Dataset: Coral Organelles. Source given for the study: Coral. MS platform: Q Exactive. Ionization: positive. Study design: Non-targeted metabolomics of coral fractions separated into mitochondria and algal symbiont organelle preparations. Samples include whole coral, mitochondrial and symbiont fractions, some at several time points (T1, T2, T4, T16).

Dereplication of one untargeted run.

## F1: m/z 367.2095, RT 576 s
97.0649 5 C6H9O+
101.0600 3 C5H9O2+
111.0806 3
121.0624 21 C6H10NaO+
123.0418 72
123.0805 7
125.0208 5 C4H6NaO3+
137.0574 42 C6H10NaO2+
163.0733 4 C8H12NaO2+
164.0806 4
165.0521 7 C7H10NaO3+
177.0889 6 C9H14NaO2+
179.0677 24 C8H12NaO3+
181.0842 8 C8H14NaO3+
193.0837 12 C9H14NaO3+
195.0999 7 C9H16NaO3+
209.0786 5 C9H14NaO4+
219.1012 2
221.1140 3
223.0921 3
235.0937 5 C11H16NaO4+
235.1311 7 C12H20NaO3+
237.1100 68 C11H18NaO4+
249.1108 2
251.0876 2
251.1247 2
253.1050 2
279.1219 3
293.1371 10 C14H22NaO5+ (loss of C4H10O)
293.1701 3
295.1501 3
307.1858 2
309.1321 6 C14H22NaO6+ (loss of C4H10)
309.1678 5 C15H26NaO5+ (loss of C3H6O)
349.1984 3 C18H30NaO5+ (loss of H2O)
367.2097 100 C18H32NaO6+ (precursor)
Assignment: C18H32NaO6+; most likely C18H32O6 as [M+Na]+. No structure assigned.

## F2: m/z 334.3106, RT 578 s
79.0546 2 C6H7+
81.0701 5 C6H9+
85.0285 2
85.0648 2 C5H9O+
93.0700 2 C7H9+
95.0495 1 C6H7O+
95.0857 5 C7H11+
97.0649 14 C6H9O+
99.0443 4
101.0598 6
107.0856 2 C8H11+
109.0647 3 C7H9O+
109.1012 3 C8H13+
111.0439 2
111.0806 4 C7H11O+
113.0598 8
115.0755 5
121.1009 3 C9H13+
123.0800 4
125.0596 2
125.0958 1 C8H13O+
126.1279 15 C8H16N+
131.0702 3
137.0961 2 C9H13O+
138.1277 3 C9H16N+
139.0750 3
140.1435 2 C9H18N+
141.0912 1
147.1171 2 C11H15+
164.1437 3 C11H18N+
169.0857 3
184.1695 2 C11H22NO+
260.2370 2 C18H30N+ (loss of C4H10O)
278.2483 5 C18H32NO+ (loss of C4H8)
316.3001 8 C22H38N+ (loss of H2O)
334.3108 100 C22H40NO+ (precursor)
Assignment: Ion formula C22H40NO+; adduct and structure open.

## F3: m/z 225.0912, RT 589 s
95.0492 3
105.0336 33 C7H5O+
165.0701 32 C13H9+ (loss of C2H4O2)
197.0963 100 C14H13O+ (loss of CO)
225.0913 30 C15H13O2+ (precursor)
Assignment: Ion formula C15H13O2+; adduct and structure open.

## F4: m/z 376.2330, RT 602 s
81.0700 12 C6H9+
95.0856 4 C7H11+
97.0649 13 C6H9O+
99.0441 9 C5H7O2+
99.0805 27 C6H11O+
101.0598 79 C5H9O2+
109.0649 3
109.1012 4
111.0804 4
113.0597 8 C6H9O2+
115.0754 29 C6H11O2+
119.0706 7 C5H11O3+
123.0805 5
127.0755 3
131.0699 8 C6H11O3+
143.0702 14 C7H11O3+
185.1172 3
187.1326 3
199.1329 4
241.1434 36 C13H21O4+
243.1586 3
359.2065 100 C18H31O7+ (loss of NH3)
Assignment: C18H34NO7+; most likely C18H30O7 as [M+NH4]+. No structure assigned.

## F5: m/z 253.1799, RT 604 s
83.0857 8 C6H11+
107.0856 3
109.1010 6 C8H13+
111.0806 6 C7H11O+
119.0856 7 C9H11+
121.0627 3
123.0416 29
123.0805 5
125.0210 4
137.0575 10
137.0961 11 C9H13O+
147.0807 7
165.0910 23 C10H13O2+ (loss of C5H12O)
179.0680 10
183.1013 6 C10H15O3+ (loss of C5H10)
193.1584 3
195.1003 10
197.1172 63 C11H17O3+ (loss of C4H8)
221.1537 14 C14H21O2+ (loss of CH4O)
239.1643 100 C14H23O3+ (loss of CH2)
253.1793 8 C15H25O3+ (precursor)
Assignment: Ion formula C15H25O3+; adduct and structure open.

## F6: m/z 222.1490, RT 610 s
76.8938 5
119.0492 15 C8H7O+
124.0838 9
137.0472 17 C7H7NO2+•
152.0706 47 C8H10NO2+ (loss of C5H10)
163.0758 8 C10H11O2+ (loss of C3H9N)
178.1234 6 C11H16NO+ (loss of C2H4O)
181.0838 8
204.1390 7 C13H18NO+ (loss of H2O)
222.1484 100 C13H20NO2+ (precursor)
Assignment: Ion formula C13H20NO2+; adduct and structure open.

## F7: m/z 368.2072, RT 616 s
109.1016 5 C8H13+
123.0415 13
123.0804 7
137.0576 11
149.0236 100 C8H5O3+
179.0688 4
180.0719 3
205.0863 7 C12H13O3+
207.0285 18
237.1105 6
238.1141 11
249.0766 11
310.1335 3
Assignment: C19H30NO6+; most likely C19H26O6 as [M+NH4]+. No structure assigned.

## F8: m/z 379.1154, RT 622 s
105.0336 38 C7H5O+
123.0414 9
137.0571 3
142.9387 3
163.0755 100 C10H11O2+
175.0337 3
193.0837 3
311.1250 12
319.1517 3
321.1310 8
321.2379 6
379.1159 14 C20H20NaO6+ (precursor)
Assignment: Ion formula C20H20NaO6+; adduct and structure open.

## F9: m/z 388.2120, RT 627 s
83.0857 4
89.0597 11
95.0855 6 C7H11+
97.0649 6 C6H9O+
105.0335 29 C7H5O+
107.0857 4
109.1011 6 C8H13+
123.0805 4
123.1171 4
133.0860 6
163.0755 100 C10H11O2+
371.2275 3
388.2073 3
Assignment: Ion formula C22H30NO5+; adduct and structure open.

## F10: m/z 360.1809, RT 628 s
105.0335 45 C7H5O+
163.0753 100 C10H11O2+
Assignment: Ion formula C20H26NO5+; adduct and structure open. Likely class: Benzene and substituted derivatives.

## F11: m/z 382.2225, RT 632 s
79.0548 6 C6H7+
81.0698 6 C6H9+
83.0856 8 C6H11+
93.0700 10 C7H9+
93.0925 6
95.0859 6 C7H11+
97.0649 10 C6H9O+
101.0600 7 C5H9O2+
107.0853 18 C8H11+
109.1011 14 C8H13+
111.0806 7 C7H11O+
121.1015 8 C9H13+
123.0417 17
123.0808 8
125.0963 11 C8H13O+
135.1174 9 C10H15+
143.1068 18 C8H15O2+
147.1175 6 C11H15+
149.0236 100 C8H5O3+
193.0830 8
194.0870 10
195.1001 7
205.0848 6
209.0778 8
209.1182 6 C12H17O3+
210.0818 14
258.0964 5
261.1090 13
262.1129 32
263.0925 18
279.1577 6
Assignment: C20H32NO6+; most likely C20H28O6 as [M+NH4]+. No structure assigned.

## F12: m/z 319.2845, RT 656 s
81.0701 4 C6H9+
83.0857 5 C6H11+
85.1013 14 C6H13+
89.0598 100
95.0854 9 C7H11+
97.0649 18 C6H9O+
98.0684 6
99.0441 8 C5H7O2+
101.0600 26 C5H9O2+
102.0634 7
107.0702 5 C4H11O3+
109.0647 6 C7H9O+
109.1013 11 C8H13+
110.0680 5
110.1047 5
113.0599 7 C6H9O2+
115.0755 8 C6H11O2+
121.1007 5 C9H13+
123.0805 23
123.1171 5 C9H15+
124.0841 6
133.0861 21
137.0964 5 C9H13O+
138.1000 6
149.1321 3
151.0966 36 C6H15O4+
156.1101 8
166.0947 4
169.0860 7
170.0891 12
179.1441 4
183.1011 5
205.0838 5
223.8014 3
261.1091 8
303.3571 4
Assignment: C18H39O4+; most likely C18H38O4 as [M+H]+. No structure assigned.
Structure candidates for C18H38O4 [M+H]+, most likely first: Triethylene Glycol Monododecyl Ether, CCCCCCCCCCCCOCCOCCOCCO 30%; other 70%

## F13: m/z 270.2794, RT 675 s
75.0801 5 C4H11O+
97.0649 8 C6H9O+
109.1012 4 C8H13+
113.0598 12
123.0803 8
158.1541 25 C9H20NO+
211.0951 5
253.1429 8
270.2794 100 C17H36NO+ (precursor)
Assignment: Ion formula C17H36NO+; adduct and structure open.

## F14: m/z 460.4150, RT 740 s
79.0545 13 C6H7+
81.0701 81 C6H9+
83.0857 18 C6H11+
91.0542 10 C7H7+
93.0700 54 C7H9+
95.0856 100 C7H11+
97.0646 11 C6H9O+
97.1012 10 C7H13+
105.0699 33 C8H9+
107.0856 80 C8H11+
109.1013 91 C8H13+
111.0806 8 C7H11O+
111.1170 11 C8H15+
119.0856 36 C9H11+
121.1012 77 C9H13+
123.0416 9
123.0804 9
123.1169 47 C9H15+
133.1012 32 C10H13+
135.1168 64 C10H15+
137.1324 17 C10H17+
145.1010 15 C11H13+
147.1168 33 C11H15+
149.1326 42 C11H17+
153.1273 11 C10H17O+
159.1171 13 C12H15+
161.1326 31 C12H17+
163.1484 15 C12H19+
173.1326 16 C13H17+
175.1481 19 C13H19+
177.1642 13 C13H21+
187.1482 13 C14H19+
189.1639 13 C14H21+
191.1794 19 C14H23+
201.1640 9 C15H21+
203.1795 15 C15H23+
Assignment: C30H54NO2+; most likely C30H50O2 as [M+NH4]+. No structure assigned.
Structure candidates for C30H50O2 [M+NH4]+, most likely first: diepoxysqualene, CC(=CCCC=C(C)CCC=C(C)CCC1OC1(C)C)CCC=C(C)CCC1OC1(C)C 20%; CC(=CCCC=C(C)CCC1OC1(C)C)CCC=C(C)CCC=C(C)CCC1OC1(C)C 3%; other 77%
